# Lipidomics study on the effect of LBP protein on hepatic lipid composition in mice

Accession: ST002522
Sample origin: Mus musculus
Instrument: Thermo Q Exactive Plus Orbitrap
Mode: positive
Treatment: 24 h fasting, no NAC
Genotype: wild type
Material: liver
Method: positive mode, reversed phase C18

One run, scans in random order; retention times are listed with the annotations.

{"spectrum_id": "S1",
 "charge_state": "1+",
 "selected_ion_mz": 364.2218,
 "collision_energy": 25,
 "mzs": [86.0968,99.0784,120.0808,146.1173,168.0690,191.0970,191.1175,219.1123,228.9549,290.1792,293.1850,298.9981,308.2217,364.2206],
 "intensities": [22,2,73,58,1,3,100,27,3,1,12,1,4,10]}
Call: Likely formula C19H29N3O4 ([M+H]+, ion C19H30N3O4+). tR 1.0 min.
Chance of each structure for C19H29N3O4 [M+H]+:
COC(=O)C(CC(C)C)NC(=O)C(Cc1ccccc1)NC(=O)C(C)N (in silico): 0.14
not listed: 0.86
Assigned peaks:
364.2206 C19H30N3O4+ (precursor)
308.2217 C18H30NO3+
219.1123 C12H15N2O2+
191.1175 C11H15N2O+
146.1173 C7H16NO2+
120.0808 C8H10N+
86.0968 C5H12N+

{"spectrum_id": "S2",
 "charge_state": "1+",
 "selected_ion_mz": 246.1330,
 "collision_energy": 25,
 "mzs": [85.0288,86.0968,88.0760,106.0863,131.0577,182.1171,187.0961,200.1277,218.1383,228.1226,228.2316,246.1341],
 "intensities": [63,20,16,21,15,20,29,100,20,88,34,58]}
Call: Ion formula C11H20NO5+; adduct and structure open. tR 1.0 min.
Assigned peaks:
246.1341 C11H20NO5+ (precursor)
228.1226 C11H18NO4+
218.1383 C10H20NO4+
200.1277 C10H18NO3+
187.0961 C9H15O4+
182.1171 C10H16NO2+
106.0863 C4H12NO2+
88.0760 C4H10NO+
86.0968 C5H12N+
85.0288 C4H5O2+

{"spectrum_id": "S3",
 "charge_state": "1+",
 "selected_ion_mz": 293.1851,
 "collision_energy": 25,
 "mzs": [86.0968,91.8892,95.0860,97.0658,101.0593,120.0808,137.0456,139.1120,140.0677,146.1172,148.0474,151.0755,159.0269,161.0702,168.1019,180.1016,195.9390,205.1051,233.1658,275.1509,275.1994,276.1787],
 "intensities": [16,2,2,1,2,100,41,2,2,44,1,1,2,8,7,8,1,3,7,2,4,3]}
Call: Likely formula C16H24N2O3 ([M+H]+, ion C16H25N2O3+). tR 1.1 min.
Chance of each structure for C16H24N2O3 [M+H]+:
COC(=O)C(CC(C)C)NC(=O)C(N)Cc1ccccc1: 0.46
COC(=O)C(Cc1ccccc1)NC(=O)C(N)CC(C)C: 0.07
CCC(C)C(NC(=O)C(N)Cc1ccccc1)C(=O)OC (in silico): 0.03
not listed: 0.44
Assigned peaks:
233.1658 C14H21N2O+
180.1016 C10H14NO2+
168.1019 C9H14NO2+
146.1172 C7H16NO2+
120.0808 C8H10N+
86.0968 C5H12N+

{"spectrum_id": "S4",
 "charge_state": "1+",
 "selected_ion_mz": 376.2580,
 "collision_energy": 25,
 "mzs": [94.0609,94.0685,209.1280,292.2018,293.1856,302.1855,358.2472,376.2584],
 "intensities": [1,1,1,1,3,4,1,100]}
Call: Ion formula C21H34N3O3+; adduct and structure open. tR 1.1 min.
Assigned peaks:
376.2584 C21H34N3O3+ (precursor)
302.1855 C17H24N3O2+
293.1856 C16H25N2O3+
292.2018 C16H26N3O2+
209.1280 C11H17N2O2+

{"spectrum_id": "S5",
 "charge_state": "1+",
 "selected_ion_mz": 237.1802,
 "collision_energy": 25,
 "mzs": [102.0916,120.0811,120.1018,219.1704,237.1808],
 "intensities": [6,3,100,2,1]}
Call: Ion formula C10H25N2O4+; adduct and structure open. tR 1.0 min.
Assigned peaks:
237.1808 C10H25N2O4+ (precursor)
120.1018 C5H14NO2+
102.0916 C5H12NO+

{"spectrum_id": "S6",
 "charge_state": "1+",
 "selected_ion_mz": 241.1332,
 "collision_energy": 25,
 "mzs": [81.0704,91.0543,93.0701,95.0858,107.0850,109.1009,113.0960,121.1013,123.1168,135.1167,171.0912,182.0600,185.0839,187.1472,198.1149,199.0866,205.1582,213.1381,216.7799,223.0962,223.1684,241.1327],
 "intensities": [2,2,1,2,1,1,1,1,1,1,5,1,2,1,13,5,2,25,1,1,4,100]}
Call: Ion formula C15H17N2O+; adduct and structure open. tR 1.1 min.
Assigned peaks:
241.1327 C15H17N2O+ (precursor)
213.1381 C14H17N2+
199.0866 C12H11N2O+
198.1149 C13H14N2+•
182.0600 C12H8NO+
171.0912 C11H11N2+
121.1013 C9H13+
113.0960 C7H13O+
109.1009 C8H13+
107.0850 C8H11+
95.0858 C7H11+
93.0701 C7H9+
91.0543 C7H7+
81.0704 C6H9+

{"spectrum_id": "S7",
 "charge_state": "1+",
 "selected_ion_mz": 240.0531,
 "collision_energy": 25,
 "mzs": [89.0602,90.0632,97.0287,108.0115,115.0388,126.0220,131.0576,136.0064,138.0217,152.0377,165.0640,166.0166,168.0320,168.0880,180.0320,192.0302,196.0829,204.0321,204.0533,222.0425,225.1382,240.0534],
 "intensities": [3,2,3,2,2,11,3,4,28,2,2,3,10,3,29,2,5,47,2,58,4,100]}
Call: Ion formula C7H14NO6S+; adduct and structure open. tR 1.0 min.
Chance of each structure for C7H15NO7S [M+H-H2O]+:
O=CC(O)C(O)C(O)CNCCS(=O)(=O)O (in silico): 0.22
not listed: 0.78
Assigned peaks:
240.0534 C7H14NO6S+ (precursor)
222.0425 C7H12NO5S+
204.0321 C7H10NO4S+
196.0829 C6H14NO6+
180.0320 C5H10NO4S+
168.0320 C4H10NO4S+
166.0166 C4H8NO4S+
152.0377 C4H10NO3S+
138.0217 C3H8NO3S+
136.0064 C3H6NO3S+
126.0220 C2H8NO3S+
97.0287 C5H5O2+
89.0602 C4H9O2+

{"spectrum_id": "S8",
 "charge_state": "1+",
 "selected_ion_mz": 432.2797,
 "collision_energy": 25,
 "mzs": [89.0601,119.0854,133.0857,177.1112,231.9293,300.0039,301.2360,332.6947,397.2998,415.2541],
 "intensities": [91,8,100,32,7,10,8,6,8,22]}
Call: [M+NH4]+ of C18H38O10: Nonaethylene glycol, OCCOCCOCCOCCOCCOCCOCCOCCOCCO, or an isomer much like it. tR 0.9 min.
Chance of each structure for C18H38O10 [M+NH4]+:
Nonaethylene glycol, OCCOCCOCCOCCOCCOCCOCCOCCOCCO: 0.48
not listed: 0.52
Assigned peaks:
415.2541 C18H39O10+
133.0857 C6H13O3+
119.0854 C9H11+
89.0601 C4H9O2+

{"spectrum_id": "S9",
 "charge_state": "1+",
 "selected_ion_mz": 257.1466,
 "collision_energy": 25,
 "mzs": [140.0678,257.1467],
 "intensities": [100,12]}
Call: Ion formula C10H22N2NaO4+; adduct and structure open. This ion alone may not settle the call. tR 1.0 min.
Assigned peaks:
257.1467 C10H22N2NaO4+ (precursor)
140.0678 C5H11NNaO2+

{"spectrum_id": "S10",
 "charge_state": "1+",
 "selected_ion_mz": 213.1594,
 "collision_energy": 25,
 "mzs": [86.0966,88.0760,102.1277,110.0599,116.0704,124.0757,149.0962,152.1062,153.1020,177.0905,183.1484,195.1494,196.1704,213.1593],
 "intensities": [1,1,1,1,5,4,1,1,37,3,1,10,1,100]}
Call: Ion formula C11H21N2O2+; adduct and structure open. tR 0.9 min.
Assigned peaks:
213.1593 C11H21N2O2+ (precursor)
195.1494 C11H19N2O+
153.1020 C8H13N2O+
124.0757 C7H10NO+
116.0704 C5H10NO2+

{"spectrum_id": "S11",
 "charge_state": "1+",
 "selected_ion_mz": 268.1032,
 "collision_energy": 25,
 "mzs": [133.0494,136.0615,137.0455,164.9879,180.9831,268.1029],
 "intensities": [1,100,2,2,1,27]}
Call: Likely formula C10H13N5O4 ([M+H]+, ion C10H14N5O4+). tR 1.0 min.
Chance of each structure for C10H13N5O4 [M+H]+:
Adenosine, Nc1ncnc2c1ncn2C1OC(CO)C(O)C1O: 0.32
2-(6-aminopurin-9-yl)-5-methoxyoxolane-3,4-diol, COC1OC(n2cnc3c(N)ncnc32)C(O)C1O: 0.08
2-(hydroxymethyl)-5-(2-imino-1H-purin-9-yl)oxolane-3,4-diol, N=c1nc2c(c[nH]1)ncn2C1OC(CO)C(O)C1O: 0.04
2-(6-aminopurin-9-yl)oxane-3,4,5-triol, Nc1ncnc2c1ncn2C1OCC(O)C(O)C1O: 0.03
not listed: 0.53
Assigned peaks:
268.1029 C10H14N5O4+ (precursor)
136.0615 C5H6N5+

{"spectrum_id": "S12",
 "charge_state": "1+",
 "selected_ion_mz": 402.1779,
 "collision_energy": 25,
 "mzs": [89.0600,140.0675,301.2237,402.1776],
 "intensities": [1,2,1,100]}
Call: Likely formula C19H29N3O4 ([M+K]+, ion C19H29KN3O4+). This ion alone may not settle the call. tR 1.0 min.

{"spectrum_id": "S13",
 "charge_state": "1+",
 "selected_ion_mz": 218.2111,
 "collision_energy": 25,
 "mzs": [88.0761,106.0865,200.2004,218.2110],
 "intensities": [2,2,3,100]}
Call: Ion formula C12H28NO2+; adduct and structure open. tR 1.1 min.
Assigned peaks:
218.2110 C12H28NO2+ (precursor)
200.2004 C12H26NO+

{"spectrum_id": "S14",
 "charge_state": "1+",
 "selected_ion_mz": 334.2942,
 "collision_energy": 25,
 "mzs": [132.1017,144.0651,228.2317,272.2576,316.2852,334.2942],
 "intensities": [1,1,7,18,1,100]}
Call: Likely formula C18H39NO4 ([M+H]+, ion C18H40NO4+). tR 1.1 min.
Chance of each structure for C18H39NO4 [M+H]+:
2-[2-[decyl-[2-(2-hydroxyethoxy)ethyl]amino]ethoxy]ethanol, CCCCCCCCCCN(CCOCCO)CCOCCO: 0.45
OCCCCCCCCCCCCN(CCO)CCOCCO (in silico): 0.05
not listed: 0.50
Assigned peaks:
334.2942 C18H40NO4+ (precursor)
316.2852 C18H38NO3+
272.2576 C16H34NO2+
228.2317 C14H30NO+

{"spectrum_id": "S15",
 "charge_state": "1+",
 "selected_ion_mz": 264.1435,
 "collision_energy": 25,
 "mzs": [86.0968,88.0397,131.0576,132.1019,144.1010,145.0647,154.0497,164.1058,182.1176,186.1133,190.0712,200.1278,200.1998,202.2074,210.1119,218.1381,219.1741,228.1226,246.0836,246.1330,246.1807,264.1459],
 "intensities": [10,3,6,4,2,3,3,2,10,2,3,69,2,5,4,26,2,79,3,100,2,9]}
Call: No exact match. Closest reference: a known compound, CC(C)CC(NC(C=O)C(O)C(O)C(O)CO)C(=O)O ([M+H]+ 294.1547), shifted by -30.0106 (-CH2O). Likely C11H21NO6, observed as [M+H]+. Treat the relationship as a lead only. tR 1.1 min.
Assigned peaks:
264.1459 C11H22NO6+ (precursor)
246.1330 C11H20NO5+
228.1226 C11H18NO4+
218.1381 C10H20NO4+
210.1119 C11H16NO3+
200.1278 C10H18NO3+
190.0712 C7H12NO5+
186.1133 C9H16NO3+
182.1176 C10H16NO2+
132.1019 C6H14NO2+
88.0397 C3H6NO2+
86.0968 C5H12N+

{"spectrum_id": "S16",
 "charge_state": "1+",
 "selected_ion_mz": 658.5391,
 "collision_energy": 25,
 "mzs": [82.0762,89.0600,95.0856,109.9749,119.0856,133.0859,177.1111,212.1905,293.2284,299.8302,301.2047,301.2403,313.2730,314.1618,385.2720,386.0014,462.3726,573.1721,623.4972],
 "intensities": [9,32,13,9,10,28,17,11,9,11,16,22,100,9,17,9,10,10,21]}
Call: Ion formula C41H72NO5+; adduct and structure open. Class: Glycerolipids. tR 0.7 min.
Assigned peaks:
462.3726 C29H50O4+•
313.2730 C19H37O3+
301.2403 C20H31NO+•
301.2047 C19H27NO2+•
119.0856 C9H11+
95.0856 C7H11+

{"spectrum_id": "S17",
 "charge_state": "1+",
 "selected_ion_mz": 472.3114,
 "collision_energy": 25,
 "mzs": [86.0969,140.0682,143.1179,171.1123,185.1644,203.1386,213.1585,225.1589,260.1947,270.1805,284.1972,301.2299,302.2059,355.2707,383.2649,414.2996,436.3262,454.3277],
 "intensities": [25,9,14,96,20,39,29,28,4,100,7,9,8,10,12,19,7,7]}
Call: Likely formula C22H41N5O6 ([M+H]+, ion C22H42N5O6+). tR 1.0 min.
Assigned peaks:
383.2649 C19H35N4O4+
355.2707 C18H35N4O3+
284.1972 C14H26N3O3+
270.1805 C13H24N3O3+
225.1589 C10H19N5O+•
203.1386 C9H19N2O3+
185.1644 C10H21N2O+
171.1123 C8H15N2O2+
143.1179 C7H15N2O+
86.0969 C5H12N+

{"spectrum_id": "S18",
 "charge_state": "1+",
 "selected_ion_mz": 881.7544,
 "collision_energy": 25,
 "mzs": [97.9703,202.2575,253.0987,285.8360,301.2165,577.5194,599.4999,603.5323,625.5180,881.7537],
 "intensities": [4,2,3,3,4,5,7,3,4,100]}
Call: Likely formula C55H102O6 ([M+Na]+, ion C55H102NaO6+). tR 0.2 min.
Assigned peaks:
881.7537 C55H102NaO6+ (precursor)
625.5180 C39H70NaO4+
603.5323 C37H72NaO4+
599.4999 C37H68NaO4+
301.2165 C20H29O2+

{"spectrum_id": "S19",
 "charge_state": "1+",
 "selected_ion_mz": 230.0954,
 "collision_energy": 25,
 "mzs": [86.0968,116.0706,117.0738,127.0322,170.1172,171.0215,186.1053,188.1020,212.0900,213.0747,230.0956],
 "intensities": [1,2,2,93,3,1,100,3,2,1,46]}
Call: Ion formula C9H16N3O2S+; adduct and structure open. tR 1.0 min.
Assigned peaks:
230.0956 C9H16N3O2S+ (precursor)
186.1053 C8H16N3S+
127.0322 C5H7N2S+

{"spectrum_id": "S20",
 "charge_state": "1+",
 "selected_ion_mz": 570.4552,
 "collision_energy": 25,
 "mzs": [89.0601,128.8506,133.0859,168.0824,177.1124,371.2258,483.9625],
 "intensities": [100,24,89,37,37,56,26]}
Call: Likely formula C29H60O9 ([M+NH4]+, ion C29H64NO9+). tR 0.6 min.
Chance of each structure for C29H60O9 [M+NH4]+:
CCCCCCCCCCCC(C)OCCOCCOCCOCCOCCOCCOCCOCCO: 0.26
CCCCCCCCCCCCCOCCOCCOCCOCCOCCOCCOCCOCCO: 0.14
CCCCCCCCCCC(CC)OCCOCCOCCOCCOCCOCCOCCOCCO (in silico): 0.04
CCCCCCC(CCCCCC)OCCOCCOCCOCCOCCOCCOCCOCCO (in silico): 0.03
not listed: 0.53
Assigned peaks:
177.1124 C8H17O4+
133.0859 C6H13O3+
89.0601 C4H9O2+

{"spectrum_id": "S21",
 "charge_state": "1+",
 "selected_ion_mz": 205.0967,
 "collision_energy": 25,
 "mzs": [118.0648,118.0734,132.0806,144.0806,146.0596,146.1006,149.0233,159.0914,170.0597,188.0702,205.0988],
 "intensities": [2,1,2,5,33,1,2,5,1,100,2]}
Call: Putatively Tryptophan (C11H12N2O2, [M+H]+): NC(Cc1c[nH]c2ccccc12)C(=O)O The spectrum does not separate it from O=C(O)CNCc1c[nH]c2ccccc12. tR 1.0 min.
Assigned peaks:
205.0988 C11H13N2O2+ (precursor)
188.0702 C11H10NO2+
170.0597 C11H8NO+
159.0914 C10H11N2+
146.0596 C9H8NO+
144.0806 C10H10N+
132.0806 C9H10N+
118.0648 C8H8N+

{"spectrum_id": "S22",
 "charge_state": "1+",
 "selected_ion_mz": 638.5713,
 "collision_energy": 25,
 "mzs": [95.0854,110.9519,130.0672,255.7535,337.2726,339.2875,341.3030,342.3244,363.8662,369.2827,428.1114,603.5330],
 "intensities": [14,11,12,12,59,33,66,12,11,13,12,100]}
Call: [M+NH4]+ of DG 36:2, C39H72O5 (rule-based lipid annotation). tR 0.1 min.
Assigned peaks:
603.5330 C39H71O4+
337.2726 C21H37O3+
95.0854 C7H11+
